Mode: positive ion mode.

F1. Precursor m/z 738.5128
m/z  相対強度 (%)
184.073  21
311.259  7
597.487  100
Ion formula C41H73NO8P+; adduct and structure open. Likely class: Glycerophospholipids. Retention time: 5.9 min.
Peak assignments: m/z 597.487 C39H65O4+; m/z 311.259 C19H35O3+; m/z 184.073 C5H15NO4P+

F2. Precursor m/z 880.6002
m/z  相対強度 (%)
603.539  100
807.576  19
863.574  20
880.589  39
Ion formula C45H87NO13P+; adduct and structure open. Likely class: Glycerophospholipids. Retention time: 6.1 min.

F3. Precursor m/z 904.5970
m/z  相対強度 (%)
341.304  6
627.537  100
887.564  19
Ion formula C47H87NO13P+; adduct and structure open. Likely class: Glycerophospholipids. Retention time: 6.1 min.
Peak assignments: m/z 887.564 C47H84O13P+ (NH3 lost); m/z 341.304 C21H41O3+

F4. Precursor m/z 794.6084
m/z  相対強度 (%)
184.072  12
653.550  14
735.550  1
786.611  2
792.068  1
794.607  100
Lipid: PC O-38:5 (C46H84NO7P, [M+H]+). Retention time: 7.0 min.
Peak assignments: m/z 794.607 C46H85NO7P+ precursor; m/z 184.072 C5H15NO4P+

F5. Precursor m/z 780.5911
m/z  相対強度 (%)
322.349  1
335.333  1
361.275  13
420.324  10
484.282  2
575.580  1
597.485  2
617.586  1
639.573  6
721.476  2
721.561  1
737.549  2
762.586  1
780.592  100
Likely formula C45H82NO7P ([M+H]+, ion C45H83NO7P+). Likely class: Glycerophospholipids. Retention time: 7.9 min.
Peak assignments: m/z 780.592 C45H83NO7P+ precursor; m/z 737.549 C43H78O7P+ (C2H5N lost); m/z 639.573 C43H75O3+; m/z 617.586 C41H77O3+; m/z 484.282 C25H43NO6P+; m/z 361.275 C23H37O3+

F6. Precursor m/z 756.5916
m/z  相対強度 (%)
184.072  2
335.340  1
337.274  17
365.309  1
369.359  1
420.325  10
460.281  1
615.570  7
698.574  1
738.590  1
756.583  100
Ion formula C43H83NO7P+; adduct and structure open. Likely class: Glycerophospholipids. Retention time: 7.9 min.
Peak assignments: m/z 756.583 C43H83NO7P+ precursor; m/z 615.570 C41H75O3+; m/z 460.281 C23H43NO6P+; m/z 420.325 C22H47NO4P+; m/z 337.274 C21H37O3+; m/z 184.072 C5H15NO4P+

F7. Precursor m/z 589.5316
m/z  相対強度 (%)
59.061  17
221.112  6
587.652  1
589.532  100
Ion formula C37H69N2O3+; adduct and structure open. This ion alone may not settle the call. Retention time: 8.2 min.
Peak assignments: m/z 589.532 C37H69N2O3+ precursor; m/z 59.061 C2H7N2+

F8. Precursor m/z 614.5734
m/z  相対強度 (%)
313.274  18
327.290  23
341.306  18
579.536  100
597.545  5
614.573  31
Lipid: DG 34:0 (C37H72O5, [M+NH4]+). Retention time: 8.5 min.
Peak assignments: m/z 614.573 C37H76NO5+ precursor; m/z 597.545 C37H73O5+ (NH3 lost); m/z 579.536 C37H71O4+ (H2O + NH3 lost); m/z 341.306 C21H41O3+; m/z 327.290 C20H39O3+; m/z 313.274 C19H37O3+

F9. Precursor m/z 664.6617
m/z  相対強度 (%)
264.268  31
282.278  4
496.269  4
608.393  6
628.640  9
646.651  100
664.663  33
[M+H]+ of Cer 18:1;O2/25:0, C43H85NO3 (rule-based lipid annotation). Double-bond positions are not determined. Retention time: 9.2 min.
Peak assignments: m/z 664.663 C43H86NO3+ precursor; m/z 646.651 C43H84NO2+ (H2O lost); m/z 628.640 C43H82NO+ (2 H2O lost); m/z 282.278 C18H36NO+; m/z 264.268 C18H34N+

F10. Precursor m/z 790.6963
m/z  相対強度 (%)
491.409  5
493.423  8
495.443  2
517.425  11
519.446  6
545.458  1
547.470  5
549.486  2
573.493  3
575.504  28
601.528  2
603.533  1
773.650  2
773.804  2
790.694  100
Ion formula C49H92NO6+; adduct and structure open. Likely class: Glycerolipids. Retention time: 9.7 min.
Peak assignments: m/z 790.694 C49H92NO6+ precursor; m/z 603.533 C39H71O4+; m/z 575.504 C37H67O4+; m/z 549.486 C35H65O4+; m/z 547.470 C35H63O4+; m/z 545.458 C35H61O4+; m/z 517.425 C33H57O4+; m/z 495.443 C31H59O4+; m/z 493.423 C31H57O4+; m/z 491.409 C31H55O4+

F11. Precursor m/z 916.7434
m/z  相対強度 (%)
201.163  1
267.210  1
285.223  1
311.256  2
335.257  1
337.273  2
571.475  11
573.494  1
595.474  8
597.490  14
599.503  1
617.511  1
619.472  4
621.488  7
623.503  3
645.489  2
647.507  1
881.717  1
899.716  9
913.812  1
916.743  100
Ion formula C59H98NO6+; adduct and structure open. Likely class: Glycerolipids. Retention time: 9.7 min.
Peak assignments: m/z 916.743 C59H98NO6+ precursor; m/z 899.716 C59H95O6+ (NH3 lost); m/z 647.507 C39H69NO6+•; m/z 645.489 C43H65O4+; m/z 623.503 C41H67O4+; m/z 621.488 C41H65O4+; m/z 619.472 C41H63O4+; m/z 617.511 C39H69O5+; m/z 599.503 C39H67O4+; m/z 337.273 C21H37O3+; m/z 335.257 C21H35O3+; m/z 311.256 C19H35O3+; m/z 285.223 C20H29O+; m/z 267.210 C20H27+; m/z 201.163 C15H21+

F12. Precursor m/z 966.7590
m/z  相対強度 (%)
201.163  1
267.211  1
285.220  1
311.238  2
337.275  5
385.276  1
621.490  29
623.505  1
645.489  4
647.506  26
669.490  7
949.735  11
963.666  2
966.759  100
Ion formula C63H100NO6+; adduct and structure open. Likely class: Glycerolipids. Retention time: 9.7 min.
Peak assignments: m/z 966.759 C63H100NO6+ precursor; m/z 669.490 C45H65O4+; m/z 311.238 C22H31O+; m/z 285.220 C20H29O+; m/z 267.211 C20H27+; m/z 201.163 C15H21+

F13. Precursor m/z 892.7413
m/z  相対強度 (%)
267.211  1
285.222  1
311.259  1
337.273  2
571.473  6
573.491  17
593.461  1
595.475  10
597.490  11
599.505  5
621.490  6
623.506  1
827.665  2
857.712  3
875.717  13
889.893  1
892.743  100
Ion formula C57H98NO6+; adduct and structure open. Likely class: Glycerolipids. Retention time: 9.8 min.
Peak assignments: m/z 892.743 C57H98NO6+ precursor; m/z 875.717 C57H95O6+ (NH3 lost); m/z 623.506 C41H67O4+; m/z 621.490 C41H65O4+; m/z 597.490 C39H65O4+; m/z 595.475 C39H63O4+; m/z 337.273 C21H37O3+; m/z 311.259 C19H35O3+; m/z 285.222 C20H29O+; m/z 267.211 C20H27+

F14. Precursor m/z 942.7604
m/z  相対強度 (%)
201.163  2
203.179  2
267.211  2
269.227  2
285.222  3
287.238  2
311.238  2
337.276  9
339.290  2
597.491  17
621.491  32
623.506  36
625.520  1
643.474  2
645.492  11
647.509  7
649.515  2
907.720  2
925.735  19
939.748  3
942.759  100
Ion formula C61H100NO6+; adduct and structure open. Likely class: Glycerolipids. Retention time: 9.8 min.
Peak assignments: m/z 942.759 C61H100NO6+ precursor; m/z 907.720 C61H95O5+ (H2O + NH3 lost); m/z 647.509 C39H69NO6+•; m/z 645.492 C39H67NO6+•; m/z 643.474 C43H63O4+; m/z 625.520 C41H69O4+; m/z 339.290 C21H39O3+; m/z 311.238 C22H31O+; m/z 287.238 C20H31O+; m/z 285.222 C20H29O+; m/z 269.227 C20H29+; m/z 267.211 C20H27+; m/z 203.179 C15H23+; m/z 201.163 C15H21+

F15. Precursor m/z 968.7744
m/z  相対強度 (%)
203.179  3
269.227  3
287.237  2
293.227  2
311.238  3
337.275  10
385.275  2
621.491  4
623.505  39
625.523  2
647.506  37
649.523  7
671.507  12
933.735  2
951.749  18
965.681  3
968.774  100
Ion formula C63H102NO6+; adduct and structure open. Likely class: Glycerolipids. Retention time: 9.9 min.
Peak assignments: m/z 968.774 C63H102NO6+ precursor; m/z 933.735 C63H97O5+ (H2O + NH3 lost); m/z 671.507 C45H67O4+; m/z 385.275 C25H37O3+; m/z 337.275 C21H37O3+; m/z 311.238 C22H31O+; m/z 293.227 C22H29+; m/z 287.237 C20H31O+; m/z 269.227 C20H29+; m/z 203.179 C15H23+

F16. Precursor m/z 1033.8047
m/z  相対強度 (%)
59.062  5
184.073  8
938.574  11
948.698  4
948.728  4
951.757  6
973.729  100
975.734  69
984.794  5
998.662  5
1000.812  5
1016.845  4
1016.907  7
Ion formula C67H105N2O6+; adduct and structure open. This ion alone may not settle the call. Retention time: 9.9 min.
Peak assignments: m/z 975.734 C65H99O6+ (C2H6N2 lost); m/z 973.729 C65H97O6+ (C2H8N2 lost); m/z 948.698 C62H94NO6+ (C5H11N lost)

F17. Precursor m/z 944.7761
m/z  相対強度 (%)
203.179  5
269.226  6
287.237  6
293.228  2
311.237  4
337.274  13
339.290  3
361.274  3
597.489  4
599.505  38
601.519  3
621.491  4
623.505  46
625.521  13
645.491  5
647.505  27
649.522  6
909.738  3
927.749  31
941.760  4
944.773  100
Ion formula C61H102NO6+; adduct and structure open. Likely class: Glycerolipids. Retention time: 10.0 min.
Peak assignments: m/z 944.773 C61H102NO6+ precursor; m/z 909.738 C61H97O5+ (H2O + NH3 lost); m/z 649.522 C43H69O4+; m/z 647.505 C43H67O4+; m/z 645.491 C43H65O4+; m/z 621.491 C41H65O4+; m/z 601.519 C39H69O4+; m/z 361.274 C23H37O3+; m/z 339.290 C21H39O3+; m/z 337.274 C21H37O3+; m/z 311.237 C22H31O+; m/z 293.228 C22H29+; m/z 287.237 C20H31O+; m/z 269.226 C20H29+; m/z 203.179 C15H23+

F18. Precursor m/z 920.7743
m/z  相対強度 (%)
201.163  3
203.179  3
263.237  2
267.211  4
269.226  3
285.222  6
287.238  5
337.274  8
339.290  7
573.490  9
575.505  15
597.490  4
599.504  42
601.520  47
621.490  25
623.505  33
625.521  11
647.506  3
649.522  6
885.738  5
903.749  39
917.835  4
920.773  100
Ion formula C59H102NO6+; adduct and structure open. Likely class: Glycerolipids. Retention time: 10.1 min.
Peak assignments: m/z 920.773 C59H102NO6+ precursor; m/z 649.522 C43H69O4+; m/z 647.506 C43H67O4+; m/z 625.521 C41H69O4+; m/z 623.505 C41H67O4+; m/z 621.490 C41H65O4+; m/z 601.520 C39H69O4+; m/z 597.490 C39H65O4+; m/z 339.290 C21H39O3+; m/z 337.274 C21H37O3+; m/z 287.238 C20H31O+; m/z 285.222 C20H29O+; m/z 269.226 C20H29+; m/z 267.211 C20H27+; m/z 263.237 C18H31O+; m/z 203.179 C15H23+; m/z 201.163 C15H21+

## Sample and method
Run type: pooled QC
Dataset: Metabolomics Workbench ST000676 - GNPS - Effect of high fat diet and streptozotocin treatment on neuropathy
